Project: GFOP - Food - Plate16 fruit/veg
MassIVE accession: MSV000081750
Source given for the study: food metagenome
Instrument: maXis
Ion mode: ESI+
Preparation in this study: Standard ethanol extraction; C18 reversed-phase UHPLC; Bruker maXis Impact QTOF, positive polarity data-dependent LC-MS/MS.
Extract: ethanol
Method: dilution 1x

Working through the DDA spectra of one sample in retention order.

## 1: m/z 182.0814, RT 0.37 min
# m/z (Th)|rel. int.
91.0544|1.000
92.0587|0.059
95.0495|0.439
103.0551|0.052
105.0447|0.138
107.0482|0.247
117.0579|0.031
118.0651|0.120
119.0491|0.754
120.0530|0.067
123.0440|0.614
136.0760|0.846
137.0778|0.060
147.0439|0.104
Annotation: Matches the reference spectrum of Tyrosine. Formula C9H11NO3, ion [M+H]+, structure c1cc(CC(N)C(=O)O)ccc1O. Stereochemistry is not determined. Belongs to Carboxylic acids and derivatives.
Peak assignments: 147.0439: C9H7O2+ loss of H2O + NH3; 136.0760: C8H10NO+ tyrosine immonium; 123.0440: C7H7O2+ loss of C2H5NO; 119.0491: C8H7O+ loss of CH5NO2; 118.0651: C8H8N+ loss of CH2O2 + H2O; 107.0482: C7H7O+ hydroxybenzyl; 103.0551: C8H7+ loss of CH5NO3; 95.0495: C6H7O+ from *c1ccc(O)cc1; 91.0544: C7H7+ benzyl/tropylium

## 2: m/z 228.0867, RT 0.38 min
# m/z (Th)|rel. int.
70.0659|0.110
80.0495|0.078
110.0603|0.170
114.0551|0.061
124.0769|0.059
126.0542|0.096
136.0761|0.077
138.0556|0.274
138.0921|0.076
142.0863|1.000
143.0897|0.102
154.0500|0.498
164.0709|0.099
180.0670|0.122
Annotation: Likely formula C10H13NO5 ([M+H]+, ion C10H14NO5+).
Peak assignments: 164.0709: C9H10NO2+ loss of CH2O2 + H2O; 154.0500: C7H8NO3+ loss of C3H6O2; 142.0863: C7H12NO2+ loss of C3H2O3; 138.0921: C8H12NO+ loss of C2H2O4; 138.0556: C7H8NO2+ loss of C3H6O3; 136.0761: C8H10NO+ loss of C2H4O4; 126.0542: C6H8NO2+; 114.0551: C5H8NO2+; 110.0603: C6H8NO+; 80.0495: C5H6N+; 70.0659: C4H8N+

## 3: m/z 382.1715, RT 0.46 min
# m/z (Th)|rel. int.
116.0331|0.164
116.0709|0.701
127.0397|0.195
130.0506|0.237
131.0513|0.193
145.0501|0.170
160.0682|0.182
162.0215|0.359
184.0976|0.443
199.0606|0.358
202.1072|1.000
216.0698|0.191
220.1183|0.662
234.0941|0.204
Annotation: Likely formula C15H27NO10 ([M+H]+, ion C15H28NO10+).
Peak assignments: 220.1183: C9H18NO5+; 202.1072: C9H16NO4+; 199.0606: C9H11O5+; 184.0976: C9H14NO3+; 145.0501: C6H9O4+; 130.0506: C5H8NO3+; 127.0397: C6H7O3+; 116.0709: C5H10NO2+

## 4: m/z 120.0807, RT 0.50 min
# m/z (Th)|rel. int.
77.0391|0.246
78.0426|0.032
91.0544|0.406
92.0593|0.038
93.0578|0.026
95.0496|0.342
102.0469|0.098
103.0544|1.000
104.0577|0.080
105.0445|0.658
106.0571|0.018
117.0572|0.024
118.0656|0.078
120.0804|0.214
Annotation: Composition C8H10N+; not identified further. May be an in-source fragment.
Peak assignments: 120.0804: C8H10N+ (precursor); 103.0544: C8H7+ loss of NH3; 91.0544: C7H7+ loss of CH3N; 77.0391: C6H5+ loss of C2H5N

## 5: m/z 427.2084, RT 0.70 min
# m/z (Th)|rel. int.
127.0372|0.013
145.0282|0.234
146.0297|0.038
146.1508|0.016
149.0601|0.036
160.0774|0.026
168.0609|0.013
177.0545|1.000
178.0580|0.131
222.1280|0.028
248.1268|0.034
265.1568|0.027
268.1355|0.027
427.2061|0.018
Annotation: Likely formula C20H30N2O8 ([M+H]+, ion C20H31N2O8+). Likely class: Cinnamic acids and derivatives.
Possible structures for C20H30N2O8 [M+H]+ (probability): 0.21 COc1cc(C=CC(=O)NCCCCNCC(=O)C(O)C(O)C(O)CO)ccc1O (in silico); 0.79 something else
Peak assignments: 427.2061: C20H31N2O8+ (precursor); 177.0545: C10H9O3+; 145.0282: C9H5O2+

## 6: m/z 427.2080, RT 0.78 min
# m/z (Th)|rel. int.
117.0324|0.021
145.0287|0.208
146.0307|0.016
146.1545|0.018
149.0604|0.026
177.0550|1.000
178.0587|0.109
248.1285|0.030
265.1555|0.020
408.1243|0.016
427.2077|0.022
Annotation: Likely formula C20H30N2O8 ([M+H]+, ion C20H31N2O8+). Likely class: Cinnamic acids and derivatives.
Possible structures for C20H30N2O8 [M+H]+ (probability): 0.21 COc1cc(C=CC(=O)NCCCCNCC(=O)C(O)C(O)C(O)CO)ccc1O (in silico); 0.79 something else
Peak assignments: 427.2077: C20H31N2O8+ (precursor); 177.0550: C10H9O3+; 145.0287: C9H5O2+

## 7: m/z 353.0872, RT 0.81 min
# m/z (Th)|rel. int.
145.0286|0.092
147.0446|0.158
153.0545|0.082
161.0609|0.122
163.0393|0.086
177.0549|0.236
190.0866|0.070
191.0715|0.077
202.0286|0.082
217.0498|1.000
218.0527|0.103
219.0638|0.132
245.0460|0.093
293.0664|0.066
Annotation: Likely formula C16H16O9 ([M+H]+, ion C16H17O9+).
Peak assignments: 293.0664: C14H13O7+ loss of C2H4O2; 217.0498: C12H9O4+; 177.0549: C10H9O3+; 163.0393: C9H7O3+; 153.0545: C8H9O3+; 147.0446: C9H7O2+; 145.0286: C9H5O2+

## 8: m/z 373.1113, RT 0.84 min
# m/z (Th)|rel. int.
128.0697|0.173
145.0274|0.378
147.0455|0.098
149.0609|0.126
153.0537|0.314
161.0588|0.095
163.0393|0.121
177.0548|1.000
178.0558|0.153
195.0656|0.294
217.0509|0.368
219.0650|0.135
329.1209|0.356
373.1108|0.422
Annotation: No annotation.

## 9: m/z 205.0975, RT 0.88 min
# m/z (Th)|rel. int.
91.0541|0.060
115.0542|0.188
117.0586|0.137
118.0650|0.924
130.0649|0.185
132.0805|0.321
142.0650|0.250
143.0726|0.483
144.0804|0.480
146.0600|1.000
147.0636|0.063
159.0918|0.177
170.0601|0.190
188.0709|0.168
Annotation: C11H12N2O2, seen as [M+H]+. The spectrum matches Tryptophan, NC(Cc1c[nH]c2ccccc12)C(=O)O (MSI level 2). Isomers are not excluded. (Organoheterocyclic compounds / Indoles and derivatives).
Peak assignments: 188.0709: C11H10NO2+ loss of NH3; 170.0601: C11H8NO+ loss of H2O + NH3; 159.0918: C10H11N2+ tryptophan immonium; 146.0600: C9H8NO+ loss of C2H5NO; 144.0804: C10H10N+ loss of CH3NO2; 143.0726: C10H9N+•; 142.0650: C10H8N+ loss of CH5NO2; 132.0805: C9H10N+ from *Cc1c[nH]c2ccccc12; 130.0649: C9H8N+ indolylmethyl (quinolinium); 118.0650: C8H8N+ from *c1c[nH]c2ccccc12; 115.0542: C9H7+ loss of C2H6N2O2; 91.0541: C7H7+

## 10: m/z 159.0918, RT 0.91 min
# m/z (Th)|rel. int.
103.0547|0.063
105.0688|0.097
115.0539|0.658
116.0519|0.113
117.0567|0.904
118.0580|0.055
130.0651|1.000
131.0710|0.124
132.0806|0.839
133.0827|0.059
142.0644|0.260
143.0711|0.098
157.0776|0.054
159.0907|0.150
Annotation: Likely formula C10H10N2 ([M+H]+, ion C10H11N2+). Likely class: Indoles and derivatives.
Possible structures for C10H10N2 [M+H]+ (probability): 0.39 1,2,3,4-tetrahydropyrrolo[2,3-b]indole, c1ccc2c3c([nH]c2c1)NCC3; 0.10 3-(aziridin-2-yl)-1H-indole, c1ccc2c(C3CN3)c[nH]c2c1; 0.06 2-(1H-indol-3-yl)ethanimine, N=CCc1c[nH]c2ccccc12; 0.45 something else
Peak assignments: 159.0907: C10H11N2+ (precursor); 142.0644: C10H8N+ loss of NH3; 132.0806: C9H10N+ loss of HCN; 130.0651: C9H8N+ loss of CH3N; 117.0567: C8H7N+•; 115.0539: C9H7+ loss of CH4N2; 103.0547: C8H7+ loss of C2H4N2

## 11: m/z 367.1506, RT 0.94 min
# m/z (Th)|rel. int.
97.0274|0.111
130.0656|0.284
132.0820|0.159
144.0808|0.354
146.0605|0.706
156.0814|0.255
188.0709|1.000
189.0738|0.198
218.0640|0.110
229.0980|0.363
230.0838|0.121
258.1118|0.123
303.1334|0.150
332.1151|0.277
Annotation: Tentative: 1-beta-D-Glucopyranosyl-L-tryptophan (C17H22N2O7, [M+H]+), O1C(CO)C(O)C(O)C(O)C1n1cc(CC(N)C(=O)O)c2ccccc21, or a close isomer. Compound class: Nucleosides, nucleotides, and analogues / Nucleoside and nucleotide analogues.
Peak assignments: 303.1334: C16H19N2O4+ loss of CH2O2 + H2O; 258.1118: C15H16NO3+; 230.0838: C16H10N2+•; 229.0980: C13H13N2O2+; 188.0709: C11H10NO2+; 156.0814: C11H10N+; 146.0605: C9H8NO+; 144.0808: C10H10N+; 130.0656: C9H8N+

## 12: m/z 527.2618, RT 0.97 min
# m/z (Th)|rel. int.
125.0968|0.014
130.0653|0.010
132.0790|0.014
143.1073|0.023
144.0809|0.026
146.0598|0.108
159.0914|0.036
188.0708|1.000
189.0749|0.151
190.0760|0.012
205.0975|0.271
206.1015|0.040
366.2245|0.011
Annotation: Unassigned.

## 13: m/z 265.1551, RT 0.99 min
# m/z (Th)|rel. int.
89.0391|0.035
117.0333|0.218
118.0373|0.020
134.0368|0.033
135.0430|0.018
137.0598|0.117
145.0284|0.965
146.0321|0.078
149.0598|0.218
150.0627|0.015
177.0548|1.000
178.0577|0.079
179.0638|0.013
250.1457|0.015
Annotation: [M+H]+, C14H20N2O3, COc1cc(C=CC(=O)NCCCCN)ccc1O, Feruloylputrescine [level 2] Regioisomers cannot be ruled out by MS2. Compound class: Phenylpropanoids and polyketides / Cinnamic acids and derivatives.
Peak assignments: 177.0548: C10H9O3+ feruloyl acylium; 149.0598: C9H9O2+ from *C=Cc1ccc(O)c(OC)c1; 145.0284: C9H5O2+; 117.0333: C8H5O+; 89.0391: C7H5+

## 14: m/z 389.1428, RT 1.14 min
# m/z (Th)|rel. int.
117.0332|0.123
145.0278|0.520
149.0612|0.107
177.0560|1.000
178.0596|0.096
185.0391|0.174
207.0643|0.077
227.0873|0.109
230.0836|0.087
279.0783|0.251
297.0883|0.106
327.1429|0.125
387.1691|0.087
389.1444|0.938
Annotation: No annotation.

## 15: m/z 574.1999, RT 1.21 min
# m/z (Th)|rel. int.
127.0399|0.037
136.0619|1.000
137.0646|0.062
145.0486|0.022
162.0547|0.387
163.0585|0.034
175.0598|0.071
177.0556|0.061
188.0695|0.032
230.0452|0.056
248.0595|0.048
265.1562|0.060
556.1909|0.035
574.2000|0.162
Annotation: Unassigned.

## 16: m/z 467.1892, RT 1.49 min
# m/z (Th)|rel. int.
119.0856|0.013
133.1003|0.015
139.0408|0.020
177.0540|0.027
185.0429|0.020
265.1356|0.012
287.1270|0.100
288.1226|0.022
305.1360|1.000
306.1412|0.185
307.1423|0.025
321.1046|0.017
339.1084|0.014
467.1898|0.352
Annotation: Likely formula C21H32O10 ([M+Na]+, ion C21H32NaO10+).
Peak assignments: 467.1898: C21H32NaO10+ (precursor); 305.1360: C15H22NaO5+

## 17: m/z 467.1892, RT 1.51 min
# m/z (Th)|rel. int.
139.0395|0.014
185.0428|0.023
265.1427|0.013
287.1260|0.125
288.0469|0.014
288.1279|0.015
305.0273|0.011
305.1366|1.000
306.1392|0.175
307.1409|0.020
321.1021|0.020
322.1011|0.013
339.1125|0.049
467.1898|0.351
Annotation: Likely formula C21H32O10 ([M+Na]+, ion C21H32NaO10+).
Peak assignments: 467.1898: C21H32NaO10+ (precursor); 305.1366: C15H22NaO5+; 287.1260: C15H20NaO4+

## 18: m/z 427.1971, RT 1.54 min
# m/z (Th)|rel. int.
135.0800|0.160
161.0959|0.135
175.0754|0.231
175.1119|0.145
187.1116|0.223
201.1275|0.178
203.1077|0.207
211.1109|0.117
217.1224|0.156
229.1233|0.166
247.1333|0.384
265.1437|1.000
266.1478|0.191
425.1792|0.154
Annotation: Level 3: related to the [M+H]+ ion of a known compound, CC(C=CC1(O)C2(C)COC1(C)CC(OC1OC(CO)C(O)C(O)C1O)C2)=CC(=O)O, with -H2O (-18.0106 Da). (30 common, 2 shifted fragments) That gives C21H31O9+. The link is tentative.
Peak assignments: 265.1437: C15H21O4+; 247.1333: C15H19O3+; 217.1224: C14H17O2+; 211.1109: C15H15O+; 201.1275: C14H17O+; 187.1116: C13H15O+; 175.0754: C11H11O2+; 161.0959: C11H13O+; 135.0800: C9H11O+

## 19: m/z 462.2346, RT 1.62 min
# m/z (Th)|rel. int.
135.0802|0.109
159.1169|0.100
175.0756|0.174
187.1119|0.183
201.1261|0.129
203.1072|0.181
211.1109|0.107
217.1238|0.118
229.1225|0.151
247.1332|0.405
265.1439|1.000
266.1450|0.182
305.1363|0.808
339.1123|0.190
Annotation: Likely formula C21H32O10 ([M+NH4]+, ion C21H36NO10+).
Possible structures for C21H32O10 [M+NH4]+ (probability): 0.19 dihydrophaseic acid 4-O-glucoside, CC(C=CC1(O)C2(C)COC1(C)CC(OC1OC(CO)C(O)C(O)C1O)C2)=CC(=O)O; 0.81 something else
Peak assignments: 265.1439: C15H21O4+; 247.1332: C15H19O3+; 229.1225: C15H17O2+; 211.1109: C15H15O+; 203.1072: C13H15O2+; 187.1119: C13H15O+; 175.0756: C11H11O2+; 159.1169: C12H15+; 135.0802: C9H11O+

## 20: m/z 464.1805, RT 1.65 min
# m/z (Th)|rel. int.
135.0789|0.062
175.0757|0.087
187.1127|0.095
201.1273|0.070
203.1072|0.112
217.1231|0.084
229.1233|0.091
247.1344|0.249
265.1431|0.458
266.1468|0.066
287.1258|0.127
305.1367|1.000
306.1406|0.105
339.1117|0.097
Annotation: Unassigned.

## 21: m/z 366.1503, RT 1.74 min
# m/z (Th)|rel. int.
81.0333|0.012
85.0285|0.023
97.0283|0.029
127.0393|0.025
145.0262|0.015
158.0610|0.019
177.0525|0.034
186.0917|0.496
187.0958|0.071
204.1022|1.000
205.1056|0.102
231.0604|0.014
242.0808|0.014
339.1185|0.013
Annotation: No annotation.

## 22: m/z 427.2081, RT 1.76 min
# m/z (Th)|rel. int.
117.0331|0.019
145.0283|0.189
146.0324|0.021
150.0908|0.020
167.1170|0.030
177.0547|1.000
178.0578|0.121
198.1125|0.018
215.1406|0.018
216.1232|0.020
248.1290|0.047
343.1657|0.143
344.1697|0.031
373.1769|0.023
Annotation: Likely formula C20H30N2O8 ([M+H]+, ion C20H31N2O8+). Likely class: Cinnamic acids and derivatives.
Possible structures for C20H30N2O8 [M+H]+ (probability): 0.21 COc1cc(C=CC(=O)NCCCCNCC(=O)C(O)C(O)C(O)CO)ccc1O (in silico); 0.79 something else
Peak assignments: 343.1657: C19H23N2O4+ loss of CH8O4; 248.1290: C14H18NO3+; 177.0547: C10H9O3+; 145.0283: C9H5O2+

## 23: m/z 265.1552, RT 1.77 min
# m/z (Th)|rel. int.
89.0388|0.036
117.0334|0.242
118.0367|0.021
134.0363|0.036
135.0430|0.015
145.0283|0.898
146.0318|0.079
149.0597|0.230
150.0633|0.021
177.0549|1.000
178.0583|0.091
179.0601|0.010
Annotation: C14H20N2O3, seen as [M+H]+. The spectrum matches Feruloylputrescine, COc1cc(C=CC(=O)NCCCCN)ccc1O (MSI level 2). Compound class: Phenylpropanoids and polyketides / Cinnamic acids and derivatives.
Peak assignments: 177.0549: C10H9O3+ feruloyl acylium; 149.0597: C9H9O2+ from *C=Cc1ccc(O)c(OC)c1; 145.0283: C9H5O2+; 117.0334: C8H5O+; 89.0388: C7H5+

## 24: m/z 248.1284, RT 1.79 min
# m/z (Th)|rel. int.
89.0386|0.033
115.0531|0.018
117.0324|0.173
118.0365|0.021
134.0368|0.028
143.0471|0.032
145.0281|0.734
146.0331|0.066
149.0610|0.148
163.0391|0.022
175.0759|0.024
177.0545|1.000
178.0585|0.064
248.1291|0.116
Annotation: Composition C14H18NO3+; not identified further. Likely class: Cinnamic acids and derivatives.
Peak assignments: 248.1291: C14H18NO3+ (precursor); 177.0545: C10H9O3+ loss of C4H9N; 145.0281: C9H5O2+

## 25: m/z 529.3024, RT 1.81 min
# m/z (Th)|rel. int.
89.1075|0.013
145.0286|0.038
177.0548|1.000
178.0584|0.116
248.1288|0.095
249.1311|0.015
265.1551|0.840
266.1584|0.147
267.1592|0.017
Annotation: Composition C28H41N4O6+; not identified further. Likely class: Cinnamic acids and derivatives.
Peak assignments: 265.1551: C14H21N2O3+; 248.1288: C14H18NO3+; 177.0548: C10H9O3+

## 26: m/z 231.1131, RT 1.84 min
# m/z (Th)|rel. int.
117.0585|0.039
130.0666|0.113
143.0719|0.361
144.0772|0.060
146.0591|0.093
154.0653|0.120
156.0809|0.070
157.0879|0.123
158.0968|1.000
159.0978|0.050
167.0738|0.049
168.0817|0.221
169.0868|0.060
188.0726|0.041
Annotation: Level 2: Tetrahydroharman-3-carboxylic acid | C13H14N2O2 | [M+H]+ | CC1NC(C(=O)O)Cc2c1[nH]c1ccccc21. Class: Harmala alkaloids.
Peak assignments: 168.0817: C12H10N+ loss of CH5NO2; 158.0968: C11H12N+ loss of C2H3NO2; 157.0879: C11H11N+•; 156.0809: C11H10N+ loss of C2H5NO2; 154.0653: C11H8N+ loss of C2H7NO2; 146.0591: C9H8NO+ loss of C4H7NO; 143.0719: C10H9N+•

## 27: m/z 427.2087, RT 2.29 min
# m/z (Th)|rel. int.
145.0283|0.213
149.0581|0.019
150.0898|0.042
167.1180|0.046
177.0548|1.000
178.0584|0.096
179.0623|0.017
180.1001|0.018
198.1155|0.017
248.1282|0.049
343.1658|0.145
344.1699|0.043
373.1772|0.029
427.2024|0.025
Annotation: Likely formula C20H30N2O8 ([M+H]+, ion C20H31N2O8+). Likely class: Cinnamic acids and derivatives.
Possible structures for C20H30N2O8 [M+H]+ (probability): 0.21 COc1cc(C=CC(=O)NCCCCNCC(=O)C(O)C(O)C(O)CO)ccc1O (in silico); 0.79 something else
Peak assignments: 427.2024: C20H31N2O8+ (precursor); 343.1658: C19H23N2O4+ loss of CH8O4; 248.1282: C14H18NO3+; 177.0548: C10H9O3+; 167.1180: C9H15N2O+; 145.0283: C9H5O2+

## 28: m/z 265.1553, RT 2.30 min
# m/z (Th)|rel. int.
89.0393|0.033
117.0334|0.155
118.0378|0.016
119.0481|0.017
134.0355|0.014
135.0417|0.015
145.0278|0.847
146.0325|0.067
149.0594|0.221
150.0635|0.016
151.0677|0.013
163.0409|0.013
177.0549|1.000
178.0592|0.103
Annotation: [M+H]+ of Feruloylputrescine (C14H20N2O3); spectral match. COc1cc(C=CC(=O)NCCCCN)ccc1O. Class: Phenylpropanoids and polyketides / Cinnamic acids and derivatives.
Peak assignments: 177.0549: C10H9O3+ feruloyl acylium; 149.0594: C9H9O2+ from *C=Cc1ccc(O)c(OC)c1; 145.0278: C9H5O2+; 117.0334: C8H5O+; 89.0393: C7H5+

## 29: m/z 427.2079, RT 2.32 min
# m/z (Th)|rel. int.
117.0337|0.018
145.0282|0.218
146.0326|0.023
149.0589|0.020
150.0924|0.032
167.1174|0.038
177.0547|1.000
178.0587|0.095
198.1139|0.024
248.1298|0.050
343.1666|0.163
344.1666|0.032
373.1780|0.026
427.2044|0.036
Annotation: Likely formula C20H30N2O8 ([M+H]+, ion C20H31N2O8+). Likely class: Cinnamic acids and derivatives.
Possible structures for C20H30N2O8 [M+H]+ (probability): 0.21 COc1cc(C=CC(=O)NCCCCNCC(=O)C(O)C(O)C(O)CO)ccc1O (in silico); 0.79 something else
Peak assignments: 427.2044: C20H31N2O8+ (precursor); 343.1666: C19H23N2O4+ loss of CH8O4; 177.0547: C10H9O3+; 145.0282: C9H5O2+

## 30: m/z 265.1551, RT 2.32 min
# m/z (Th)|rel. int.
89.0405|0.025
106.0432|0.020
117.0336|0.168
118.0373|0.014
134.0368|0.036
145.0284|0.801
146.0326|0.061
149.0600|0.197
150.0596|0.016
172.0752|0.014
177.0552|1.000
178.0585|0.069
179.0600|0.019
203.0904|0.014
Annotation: Feruloylputrescine, C14H20N2O3, [M+H]+, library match (level 2). SMILES COc1cc(C=CC(=O)NCCCCN)ccc1O. Belongs to Phenylpropanoids and polyketides > Cinnamic acids and derivatives.
Peak assignments: 177.0552: C10H9O3+ feruloyl acylium; 149.0600: C9H9O2+ from *C=Cc1ccc(O)c(OC)c1; 145.0284: C9H5O2+; 117.0336: C8H5O+

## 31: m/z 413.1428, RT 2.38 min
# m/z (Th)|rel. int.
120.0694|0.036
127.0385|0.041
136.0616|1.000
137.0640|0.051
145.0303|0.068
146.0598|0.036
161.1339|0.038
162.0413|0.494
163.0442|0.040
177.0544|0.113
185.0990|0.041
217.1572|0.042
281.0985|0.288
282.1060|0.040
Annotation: C15H20N6O8, [M+H]+: N6-Threonylcarbamoyladenosine or an isomer (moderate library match). CC(O)C(NC(=O)Nc1ncnc2c1ncn2C1OC(CO)C(O)C1O)C(=O)O. Class: Nucleosides, nucleotides, and analogues > Purine nucleosides.
Peak assignments: 162.0413: C6H4N5O+; 136.0616: C5H6N5+

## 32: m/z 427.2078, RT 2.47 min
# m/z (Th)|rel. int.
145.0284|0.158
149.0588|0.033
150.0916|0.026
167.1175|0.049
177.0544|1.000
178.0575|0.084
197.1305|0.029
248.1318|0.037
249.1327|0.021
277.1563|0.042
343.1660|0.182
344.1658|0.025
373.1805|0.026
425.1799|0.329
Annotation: Likely formula C20H30N2O8 ([M+H]+, ion C20H31N2O8+). Likely class: Cinnamic acids and derivatives.
Possible structures for C20H30N2O8 [M+H]+ (probability): 0.21 COc1cc(C=CC(=O)NCCCCNCC(=O)C(O)C(O)C(O)CO)ccc1O (in silico); 0.79 something else
Peak assignments: 343.1660: C19H23N2O4+ loss of CH8O4; 177.0544: C10H9O3+; 167.1175: C9H15N2O+; 145.0284: C9H5O2+

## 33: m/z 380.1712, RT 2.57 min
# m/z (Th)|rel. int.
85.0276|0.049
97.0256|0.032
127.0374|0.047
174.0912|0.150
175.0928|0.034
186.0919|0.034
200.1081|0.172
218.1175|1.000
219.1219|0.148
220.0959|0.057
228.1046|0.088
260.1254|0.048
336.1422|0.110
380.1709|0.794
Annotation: Likely formula C19H25NO7 ([M+H]+, ion C19H26NO7+).
Peak assignments: 380.1709: C19H26NO7+ (precursor); 220.0959: C12H14NO3+; 218.1175: C13H16NO2+; 174.0912: C11H12NO+; 85.0276: C4H5O2+
